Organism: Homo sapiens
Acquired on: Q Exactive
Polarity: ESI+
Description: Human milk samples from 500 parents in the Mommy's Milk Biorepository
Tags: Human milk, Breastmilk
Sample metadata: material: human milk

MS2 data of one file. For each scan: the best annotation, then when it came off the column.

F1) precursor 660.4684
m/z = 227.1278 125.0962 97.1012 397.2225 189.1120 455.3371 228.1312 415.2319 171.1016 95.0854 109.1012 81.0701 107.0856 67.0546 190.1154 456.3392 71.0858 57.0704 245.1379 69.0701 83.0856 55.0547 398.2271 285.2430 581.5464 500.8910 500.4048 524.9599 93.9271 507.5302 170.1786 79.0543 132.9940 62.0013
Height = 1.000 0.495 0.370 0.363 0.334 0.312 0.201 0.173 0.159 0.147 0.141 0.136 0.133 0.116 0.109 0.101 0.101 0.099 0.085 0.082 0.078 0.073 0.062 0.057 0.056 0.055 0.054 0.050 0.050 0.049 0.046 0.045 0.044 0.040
ann = [C12H19O4+] [C8H13O+] [C7H13+] - [C9H17O4+] [C26H47O6+] - [C21H35O8+] [C9H15O3+] [C7H11+] [C8H13+] [C6H9+] [C8H11+] [C5H7+] - - [C5H11+] [C4H9+] [C12H21O5+] [C5H9+] [C6H11+] [C4H7+] - [C17H33O3+] - - - - - - - [C6H7+] - -
-> Ion C35H66NO10+, likely [M+NH4]+ of C35H62O10; structure open. RT 411 s.

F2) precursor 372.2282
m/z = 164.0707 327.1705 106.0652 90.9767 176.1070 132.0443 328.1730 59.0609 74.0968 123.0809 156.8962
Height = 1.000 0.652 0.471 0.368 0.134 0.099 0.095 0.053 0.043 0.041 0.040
ann = [C9H10NO2+] [C19H23N2O3+ loss of C2H7N] [C7H8N+] - [C11H14NO+] [C8H6NO+] - [C2H7N2+] [C4H12N+] [C8H11O+] -
-> C21H30N3O3+ fits the precursor and fragments; [M+H]+ of C21H29N3O3. Structure not assigned. RT 254 s.

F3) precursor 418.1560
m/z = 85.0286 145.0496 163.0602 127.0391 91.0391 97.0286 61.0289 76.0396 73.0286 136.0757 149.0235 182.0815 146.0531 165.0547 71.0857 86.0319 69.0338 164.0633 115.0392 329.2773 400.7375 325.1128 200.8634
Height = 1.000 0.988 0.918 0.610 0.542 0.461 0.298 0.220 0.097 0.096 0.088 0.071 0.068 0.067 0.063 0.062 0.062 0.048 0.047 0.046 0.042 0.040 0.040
ann = [C4H5O2+] [C6H9O4+] [C6H11O5+] [C6H7O3+] [C3H7O3+] [C5H5O2+] [C2H5O2+] - [C3H5O2+] - [C8H5O3+] [C9H12NO3+] - [C9H9O3+] [C5H11+] - [C4H5O+] - [C5H7O3+] - - [C12H21O10+ loss of C2H7NO3] -
-> Ion formula C14H28NO13+; adduct and structure open. RT 20 s.

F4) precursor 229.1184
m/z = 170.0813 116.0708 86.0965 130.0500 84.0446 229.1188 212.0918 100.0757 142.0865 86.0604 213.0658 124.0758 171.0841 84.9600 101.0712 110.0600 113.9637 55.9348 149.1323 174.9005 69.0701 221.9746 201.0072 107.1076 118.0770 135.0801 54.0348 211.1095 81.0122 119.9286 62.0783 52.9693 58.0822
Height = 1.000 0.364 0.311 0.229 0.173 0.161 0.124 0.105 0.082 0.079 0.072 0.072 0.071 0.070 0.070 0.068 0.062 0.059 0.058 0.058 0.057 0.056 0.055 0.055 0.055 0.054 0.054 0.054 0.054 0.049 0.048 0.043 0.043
ann = [C8H12NO3+ loss of C2H5NO] [C5H10NO2+] [C5H12N+] [C5H8NO3+ loss of C5H9NO] [C4H6NO+] [C10H17N2O4+ precursor] [C10H14NO4+ loss of NH3] [C5H10NO+] [C7H12NO2+ loss of C3H5NO2] [C4H8NO+] - [C7H10NO+] - - [C4H9N2O+] [C6H8NO+] - - - - [C5H9+] - - - - [C9H11O+ loss of CH6N2O3] [C3H4N+] - - - - - -
-> Best ion formula, uncertain: C10H17N2O4+. This ion alone may not settle the call. RT 63 s.

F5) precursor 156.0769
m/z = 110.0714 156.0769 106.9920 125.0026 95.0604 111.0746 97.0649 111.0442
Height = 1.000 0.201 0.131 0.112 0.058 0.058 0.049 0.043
ann = [C5H8N3+ histidine immonium] [C6H10N3O2+ precursor] - - [C5H7N2+ loss of CH3NO2] - - -
-> histidine, NC(Cc1c[nH]cn1)C(=O)O; C6H9N3O2, [M+H]+. No standard was run. Class: Carboxylic acids and derivatives. RT 23 s.
Chance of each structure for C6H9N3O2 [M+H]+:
0.91 histidine, NC(Cc1c[nH]cn1)C(=O)O
0.09 not listed
